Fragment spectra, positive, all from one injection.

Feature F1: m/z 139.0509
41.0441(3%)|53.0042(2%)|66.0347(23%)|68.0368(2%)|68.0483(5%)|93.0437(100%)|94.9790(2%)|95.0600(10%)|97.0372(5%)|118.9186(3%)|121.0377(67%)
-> C6H6N2O2, seen as [M+H]+. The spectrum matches Urocanic acid, O=C(O)C=Cc1c[nH]cn1 (MSI level 2). Isomers are not excluded. Compound class: Organoheterocyclic compounds / Azoles. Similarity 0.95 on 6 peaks. Retention 0.7 min.
Peaks: 66.0347 C4H4N+ | 68.0483 C4H6N+ | 93.0437 C5H5N2+ | 95.0600 C5H7N2+

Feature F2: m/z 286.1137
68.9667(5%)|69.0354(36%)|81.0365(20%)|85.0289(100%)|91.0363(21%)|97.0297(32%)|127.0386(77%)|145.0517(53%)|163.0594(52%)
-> C9H20NO9+; most likely C9H16O9 as [M+NH4]+. No structure assigned. Retention 0.8 min.
Peaks: 85.0289 C4H5O2+ | 97.0297 C5H5O2+ | 127.0386 C6H7O3+ | 163.0594 C6H11O5+

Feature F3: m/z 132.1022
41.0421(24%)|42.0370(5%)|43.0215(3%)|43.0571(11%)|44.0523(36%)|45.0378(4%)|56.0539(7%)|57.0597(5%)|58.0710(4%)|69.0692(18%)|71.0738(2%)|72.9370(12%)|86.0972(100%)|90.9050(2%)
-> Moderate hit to Leucine, CC(C)CC(N)C(=O)O; C6H13NO2 as [M+H]+. The formula is firmer than the structure. The isomer Isoleucine (CCC(C)C(N)C(=O)O) fits about as well. (Organic acids and derivatives > Carboxylic acids and derivatives). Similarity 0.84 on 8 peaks. Retention 1.0 min.
Peaks: 69.0692 C5H9+ | 86.0972 C5H12N+

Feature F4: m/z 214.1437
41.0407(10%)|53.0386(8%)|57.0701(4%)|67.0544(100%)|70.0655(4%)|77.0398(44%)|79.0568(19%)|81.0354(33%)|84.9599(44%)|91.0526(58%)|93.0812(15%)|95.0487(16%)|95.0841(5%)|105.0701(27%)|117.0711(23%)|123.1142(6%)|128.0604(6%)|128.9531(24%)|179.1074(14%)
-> The ion is C11H20NO3+. Retention 2.6 min.
Peaks: 53.0386 C4H5+ | 57.0701 C4H9+ | 67.0544 C5H7+ | 70.0655 C4H8N+ | 77.0398 C6H5+ | 95.0487 C6H7O+ | 105.0701 C8H9+ | 117.0711 C9H9+ | 179.1074 C11H15O2+

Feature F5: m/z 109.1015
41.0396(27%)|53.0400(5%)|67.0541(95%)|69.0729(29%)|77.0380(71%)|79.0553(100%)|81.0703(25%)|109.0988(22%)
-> The ion is C8H13+. Retention 2.8 min.
Peaks: 41.0396 C3H5+ | 67.0541 C5H7+ | 79.0553 C6H7+ | 81.0703 C6H9+

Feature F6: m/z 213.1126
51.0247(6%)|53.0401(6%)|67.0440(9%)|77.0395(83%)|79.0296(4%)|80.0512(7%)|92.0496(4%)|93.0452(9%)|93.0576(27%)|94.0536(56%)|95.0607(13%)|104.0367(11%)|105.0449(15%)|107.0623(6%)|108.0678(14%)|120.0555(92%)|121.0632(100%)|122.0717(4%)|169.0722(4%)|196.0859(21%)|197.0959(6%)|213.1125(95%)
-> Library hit: Chrysoidine G; C12H12N4; [M+H]+; Nc1ccc(N=Nc2ccccc2)c(N)c1. A positional isomer or stereoisomer could give the same spectrum. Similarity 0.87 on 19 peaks. Retention 3.0 min.
Peaks: 77.0395 C6H5+ phenyl | 92.0496 C6H6N+ | 93.0452 C5H5N2+ | 93.0576 C6H7N+• | 94.0536 C5H6N2+• | 95.0607 C5H7N2+ | 104.0367 C6H4N2+• | 105.0449 C6H5N2+ | 108.0678 C6H8N2+• | 120.0555 C6H6N3+ | 121.0632 C6H7N3+• | 122.0717 C6H8N3+ | 196.0859 C12H10N3+ | 213.1125 C12H13N4+ (precursor)

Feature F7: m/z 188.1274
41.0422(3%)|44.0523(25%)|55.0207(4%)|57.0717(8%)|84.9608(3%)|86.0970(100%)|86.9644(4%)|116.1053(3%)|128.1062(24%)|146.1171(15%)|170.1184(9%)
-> C9H18NO3+; most likely C9H17NO3 as [M+H]+. No structure assigned. Likely class: Carboxylic acids and derivatives. Retention 3.2 min.
Peaks: 86.0970 C5H12N+ | 128.1062 C7H14NO+ | 146.1171 C7H16NO2+ | 170.1184 C9H16NO2+
Ranked candidates for C9H17NO3 [M+H]+: 3-[acetyl(butyl)amino]propanoic acid, CCCCN(CCC(=O)O)C(C)=O, p=46% | none of these, p=54%

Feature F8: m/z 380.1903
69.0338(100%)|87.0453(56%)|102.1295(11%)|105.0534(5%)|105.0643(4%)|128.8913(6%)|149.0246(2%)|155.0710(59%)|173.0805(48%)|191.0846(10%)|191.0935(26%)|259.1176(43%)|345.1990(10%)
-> The ion is C16H30NO9+. Likely class: Carboxylic acids and derivatives. Retention 3.8 min.
Peaks: 69.0338 C4H5O+ | 87.0453 C4H7O2+ | 105.0534 C4H9O3+ | 155.0710 C8H11O3+ | 173.0805 C8H13O4+ | 191.0846 C15H11+ | 191.0935 C11H13NO2+• | 259.1176 C12H19O6+

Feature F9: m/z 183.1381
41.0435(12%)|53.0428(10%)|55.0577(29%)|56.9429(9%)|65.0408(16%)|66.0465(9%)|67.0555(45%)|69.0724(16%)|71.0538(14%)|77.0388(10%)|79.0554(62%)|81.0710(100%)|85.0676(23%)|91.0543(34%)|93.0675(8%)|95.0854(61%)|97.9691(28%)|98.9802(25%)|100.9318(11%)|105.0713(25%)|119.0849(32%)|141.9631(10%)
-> The ion is C11H19O2+. This ion alone may not settle the call. Retention 4.1 min.
Peaks: 77.0388 C6H5+ | 79.0554 C6H7+ | 81.0710 C6H9+ | 91.0543 C7H7+ | 95.0854 C7H11+ | 119.0849 C9H11+

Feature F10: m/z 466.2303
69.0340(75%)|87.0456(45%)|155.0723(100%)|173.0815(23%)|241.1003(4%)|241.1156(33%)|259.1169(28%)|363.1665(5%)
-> The ion is C20H36NO11+. Likely class: Carboxylic acids and derivatives. Retention 4.2 min.
Peaks: 69.0340 C4H5O+ | 155.0723 C11H9N+• | 173.0815 C8H13O4+ | 241.1003 C19H13+ | 259.1169 C12H19O6+ | 363.1665 C16H27O9+

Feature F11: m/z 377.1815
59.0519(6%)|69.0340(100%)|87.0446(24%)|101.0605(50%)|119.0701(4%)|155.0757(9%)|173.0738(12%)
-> C17H29O9+; most likely C17H28O9 as [M+H]+. No structure assigned. Likely class: Carboxylic acids and derivatives. Retention 4.3 min.
Peaks: 69.0340 C4H5O+ | 87.0446 C4H7O2+ | 101.0605 C5H9O2+
Ranked candidates for C17H28O9 [M+H]+: COC(=O)CC(C)OC(=O)CC(C)OC(=O)CC(C)OC(=O)CC(C)O (in silico), p=15% | COC(C)CC(=O)OC(C)CC(=O)OC(C)CC(=O)OC(C)CC(=O)O (in silico), p=3% | none of these, p=82%

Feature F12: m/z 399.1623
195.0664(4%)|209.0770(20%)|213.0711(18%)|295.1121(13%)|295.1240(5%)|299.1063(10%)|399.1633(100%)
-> C17H28NaO9+; most likely C17H28O9 as [M+Na]+. No structure assigned. Likely class: Carboxylic acids and derivatives. Retention 4.3 min.
Peaks: 195.0664 C10H11O4+ | 209.0770 C9H14NaO4+ | 213.0711 C17H9+ | 399.1633 C17H28NaO9+ (precursor)
Ranked candidates for C17H28O9 [M+Na]+: COC(=O)CC(C)OC(=O)CC(C)OC(=O)CC(C)OC(=O)CC(C)O (in silico), p=20% | none of these, p=80%

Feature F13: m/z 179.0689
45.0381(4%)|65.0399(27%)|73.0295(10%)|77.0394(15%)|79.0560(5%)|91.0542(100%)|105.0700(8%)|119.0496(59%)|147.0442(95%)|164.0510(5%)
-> The ion is C10H11O3+. Retention 4.3 min.
Peaks: 65.0399 C5H5+ | 73.0295 C3H5O2+ | 77.0394 C6H5+ | 91.0542 C7H7+ | 105.0700 C8H9+ | 119.0496 C8H7O+ | 147.0442 C9H7O2+

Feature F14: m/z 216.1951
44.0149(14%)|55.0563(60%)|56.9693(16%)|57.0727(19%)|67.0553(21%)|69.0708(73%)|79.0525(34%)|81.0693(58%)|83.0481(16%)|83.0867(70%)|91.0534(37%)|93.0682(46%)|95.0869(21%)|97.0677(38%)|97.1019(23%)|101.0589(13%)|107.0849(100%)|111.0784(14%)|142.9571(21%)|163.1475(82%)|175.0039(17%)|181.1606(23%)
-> The ion is C12H26NO2+. Retention 4.5 min.
Peaks: 67.0553 C5H7+ | 69.0708 C5H9+ | 81.0693 C6H9+ | 83.0481 C5H7O+ | 83.0867 C6H11+ | 91.0534 C7H7+ | 97.1019 C7H13+ | 101.0589 C5H9O2+ | 107.0849 C8H11+ | 163.1475 C12H19+

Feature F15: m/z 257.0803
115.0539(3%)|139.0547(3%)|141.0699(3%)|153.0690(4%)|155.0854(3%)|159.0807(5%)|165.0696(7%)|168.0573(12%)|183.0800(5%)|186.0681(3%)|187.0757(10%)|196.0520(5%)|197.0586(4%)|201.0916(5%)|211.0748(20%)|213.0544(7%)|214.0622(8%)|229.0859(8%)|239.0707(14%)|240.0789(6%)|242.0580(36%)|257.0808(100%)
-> C15H13O4+; most likely C15H12O4 as [M+H]+. No structure assigned. Retention 4.8 min.
Peaks: 115.0539 C9H7+ | 139.0547 C11H7+ | 141.0699 C11H9+ | 153.0690 C12H9+ | 155.0854 C12H11+ | 159.0807 C11H11O+ | 165.0696 C13H9+ | 168.0573 C12H8O+• | 183.0800 C13H11O+ | 187.0757 C12H11O2+ | 196.0520 C13H8O2+• | 197.0586 C13H9O2+ | 201.0916 C13H13O2+ | 211.0748 C14H11O2+ | 213.0544 C13H9O3+ | 214.0622 C13H10O3+• | 229.0859 C14H13O3+ | 239.0707 C15H11O3+ | 240.0789 C15H12O3+• | 242.0580 C14H10O4+• | 257.0808 C15H13O4+ (precursor)

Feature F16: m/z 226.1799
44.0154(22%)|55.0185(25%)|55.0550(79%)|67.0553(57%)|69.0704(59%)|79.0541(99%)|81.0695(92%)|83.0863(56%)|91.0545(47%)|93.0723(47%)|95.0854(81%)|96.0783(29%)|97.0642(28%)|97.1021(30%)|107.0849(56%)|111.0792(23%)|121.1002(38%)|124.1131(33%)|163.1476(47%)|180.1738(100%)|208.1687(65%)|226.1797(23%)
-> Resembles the [M+H-H2O]+ spectrum of FA 13:1;O2 (m/z 227.1642); the precursor differs by +HN -O. Ion formula C13H24NO2+. The scaffold is a hypothesis. Retention 4.9 min.
Peaks: 55.0185 C3H3O+ | 55.0550 C4H7+ | 67.0553 C5H7+ | 69.0704 C5H9+ | 79.0541 C6H7+ | 81.0695 C6H9+ | 83.0863 C6H11+ | 95.0854 C7H11+ | 97.0642 C6H9O+ | 97.1021 C7H13+ | 107.0849 C8H11+ | 111.0792 C7H11O+ | 121.1002 C9H13+ | 124.1131 C8H14N+ | 163.1476 C12H19+ | 180.1738 C12H22N+ | 226.1797 C13H24NO2+ (precursor)

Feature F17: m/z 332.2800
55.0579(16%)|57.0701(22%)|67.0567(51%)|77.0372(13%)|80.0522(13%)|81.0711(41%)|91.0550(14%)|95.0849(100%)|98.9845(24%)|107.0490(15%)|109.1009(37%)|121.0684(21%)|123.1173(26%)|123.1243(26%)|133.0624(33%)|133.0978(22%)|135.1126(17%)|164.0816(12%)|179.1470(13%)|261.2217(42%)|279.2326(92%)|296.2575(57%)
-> The ion is C18H38NO4+. Retention 4.9 min.
Peaks: 57.0701 C4H9+ | 81.0711 C6H9+ | 91.0550 C7H7+ | 95.0849 C7H11+ | 107.0490 C7H7O+ | 109.1009 C8H13+ | 123.1173 C9H15+ | 261.2217 C18H29O+ | 279.2326 C18H31O2+ | 296.2575 C18H34NO2+

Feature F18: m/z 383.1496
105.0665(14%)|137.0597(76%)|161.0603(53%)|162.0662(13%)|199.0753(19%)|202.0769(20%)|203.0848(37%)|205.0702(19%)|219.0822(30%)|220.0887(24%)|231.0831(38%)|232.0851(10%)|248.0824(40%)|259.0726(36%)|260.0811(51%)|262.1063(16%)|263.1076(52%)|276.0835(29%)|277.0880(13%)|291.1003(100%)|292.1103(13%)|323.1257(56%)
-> The ion is C22H23O6+. Retention 4.9 min.
Peaks: 137.0597 C8H9O2+ | 161.0603 C10H9O2+ | 199.0753 C13H11O2+ | 202.0769 C16H10+• | 203.0848 C16H11+ | 205.0702 C8H13O6+ | 219.0822 C16H11O+ | 220.0887 C16H12O+• | 248.0824 C17H12O2+• | 263.1076 C18H15O2+ | 291.1003 C19H15O3+ | 292.1103 C19H16O3+• | 323.1257 C20H19O4+

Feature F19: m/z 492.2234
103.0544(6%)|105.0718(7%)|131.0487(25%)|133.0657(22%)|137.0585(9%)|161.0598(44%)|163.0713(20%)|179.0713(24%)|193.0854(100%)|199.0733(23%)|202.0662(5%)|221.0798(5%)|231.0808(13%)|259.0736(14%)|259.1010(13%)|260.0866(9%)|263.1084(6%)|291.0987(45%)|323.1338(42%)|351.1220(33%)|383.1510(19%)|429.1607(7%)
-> C25H34NO9+; most likely C25H30O9 as [M+NH4]+. No structure assigned. Likely class: Phenols. Retention 5.0 min.
Peaks: 103.0544 C8H7+ | 131.0487 C9H7O+ | 133.0657 C9H9O+ | 137.0585 C8H9O2+ | 161.0598 C10H9O2+ | 179.0713 C10H11O3+ | 193.0854 C11H13O3+ | 202.0662 C15H8N+ | 221.0798 C12H13O4+ | 231.0808 C17H11O+ | 259.0736 C18H11O2+ | 259.1010 C8H19O9+ | 263.1084 C18H15O2+ | 323.1338 C13H23O9+ | 383.1510 C22H23O6+
Ranked candidates for C25H30O9 [M+NH4]+: COCC=Cc1ccc(OC(COC(C)=O)C(OC(C)=O)c2ccc(O)c(OC)c2)c(OC)c1 (in silico), p=9% | COc1cc(C(OC)C(COC(C)=O)Oc2ccc(C=CCOC(C)=O)cc2OC)ccc1O (in silico), p=8% | none of these, p=83%

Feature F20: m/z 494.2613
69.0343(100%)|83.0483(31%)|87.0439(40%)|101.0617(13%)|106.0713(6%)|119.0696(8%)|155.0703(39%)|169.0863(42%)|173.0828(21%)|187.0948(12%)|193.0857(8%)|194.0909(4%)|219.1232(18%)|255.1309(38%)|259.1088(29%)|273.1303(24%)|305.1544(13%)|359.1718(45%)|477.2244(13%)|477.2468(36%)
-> The ion is C22H40NO11+. Likely class: Carboxylic acids and derivatives. Retention 5.1 min.
Peaks: 69.0343 C4H5O+ | 83.0483 C5H7O+ | 87.0439 C4H7O2+ | 119.0696 C5H11O3+ | 155.0703 C8H11O3+ | 169.0863 C9H13O3+ | 173.0828 C11H11NO+• | 193.0857 C11H13O3+ | 219.1232 C10H19O5+ | 359.1718 C17H27O8+

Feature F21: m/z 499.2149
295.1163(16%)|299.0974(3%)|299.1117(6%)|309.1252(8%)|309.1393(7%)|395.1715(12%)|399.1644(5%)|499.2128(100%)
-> C22H36NaO11+; most likely C22H36O11 as [M+Na]+. No structure assigned. Likely class: Carboxylic acids and derivatives. This ion alone may not settle the call. Retention 5.1 min.
Peaks: 299.0974 C10H19O10+ | 395.1715 C20H27O8+ | 499.2128 C22H36NaO11+ (precursor)

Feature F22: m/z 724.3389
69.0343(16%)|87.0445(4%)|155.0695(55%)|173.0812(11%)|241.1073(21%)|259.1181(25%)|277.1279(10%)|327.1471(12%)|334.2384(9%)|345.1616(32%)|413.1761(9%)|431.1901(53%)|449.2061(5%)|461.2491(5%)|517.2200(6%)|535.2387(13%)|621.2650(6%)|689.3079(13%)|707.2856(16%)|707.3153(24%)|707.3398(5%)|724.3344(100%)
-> The ion is C32H54NO17+. Likely class: Carboxylic acids and derivatives. Retention 5.2 min.
Peaks: 69.0343 C4H5O+ | 87.0445 C4H7O2+ | 155.0695 C8H11O3+ | 173.0812 C8H13O4+ | 241.1073 C12H17O5+ | 259.1181 C12H19O6+ | 277.1279 C12H21O7+ | 327.1471 C19H21NO4+• | 334.2384 C20H32NO3+ | 345.1616 C27H21+ | 431.1901 C20H31O10+ | 535.2387 C24H39O13+ | 621.2650 C27H43NO15+• | 707.3153 C32H51O17+ | 724.3344 C32H54NO17+ (precursor)

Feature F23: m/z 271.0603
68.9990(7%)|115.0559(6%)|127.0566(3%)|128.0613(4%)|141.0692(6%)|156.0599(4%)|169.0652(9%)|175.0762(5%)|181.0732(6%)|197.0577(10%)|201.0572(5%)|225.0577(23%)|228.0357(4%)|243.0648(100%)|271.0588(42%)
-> The ion is C15H11O5+. Retention 5.2 min.
Peaks: 141.0692 C11H9+ | 169.0652 C12H9O+ | 243.0648 C14H11O4+ | 271.0588 C15H11O5+ (precursor)

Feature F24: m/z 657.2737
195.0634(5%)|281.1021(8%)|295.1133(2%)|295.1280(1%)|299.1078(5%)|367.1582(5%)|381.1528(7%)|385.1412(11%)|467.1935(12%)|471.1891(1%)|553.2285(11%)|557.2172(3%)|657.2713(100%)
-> C29H46NaO15+; most likely C29H46O15 as [M+Na]+. No structure assigned. Likely class: Carboxylic acids and derivatives. Retention 5.3 min.
Peaks: 195.0634 C8H12NaO4+ | 281.1021 C14H17O6+ | 471.1891 C22H31O11+ | 557.2172 C24H38NaO13+ | 657.2713 C29H46NaO15+ (precursor)
Ranked candidates for C29H46O15 [M+Na]+: COC(=O)CC(C)OC(=O)CC(C)OC(=O)CC(C)OC(=O)CC(C)OC(=O)CC(C)OC(=O)CC(C)OC(=O)CC(C)O (in silico), p=18% | none of these, p=82%

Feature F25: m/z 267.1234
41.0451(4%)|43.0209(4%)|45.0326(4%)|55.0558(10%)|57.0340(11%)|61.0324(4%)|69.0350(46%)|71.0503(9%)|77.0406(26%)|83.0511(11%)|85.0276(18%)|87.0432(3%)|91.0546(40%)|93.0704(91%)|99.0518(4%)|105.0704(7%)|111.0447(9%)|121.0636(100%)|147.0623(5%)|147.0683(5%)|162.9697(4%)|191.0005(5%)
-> The ion is C14H19O5+. Retention 5.5 min.
Peaks: 45.0326 C2H5O+ | 57.0340 C3H5O+ | 71.0503 C4H7O+ | 85.0276 C4H5O2+ | 91.0546 C7H7+ | 93.0704 C7H9+ | 105.0704 C8H9+ | 111.0447 C6H7O2+ | 121.0636 C8H9O+
Ranked candidates for C14H20O6 [M+H-H2O]+: Cc1ccc(C2OC(CO)C(O)C(C(O)CO)O2)cc1, p=6% | Cc1ccc(C2OCC(O)C(C(O)C(O)CO)O2)cc1, p=6% | none of these, p=88%

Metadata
Source given for the study: unidentified soil organisms
Instrument: TripleTOF 5600
Material: soil
Method: positive mode, TripleTOF 5600
Project: Nitrogen deposition soil samples
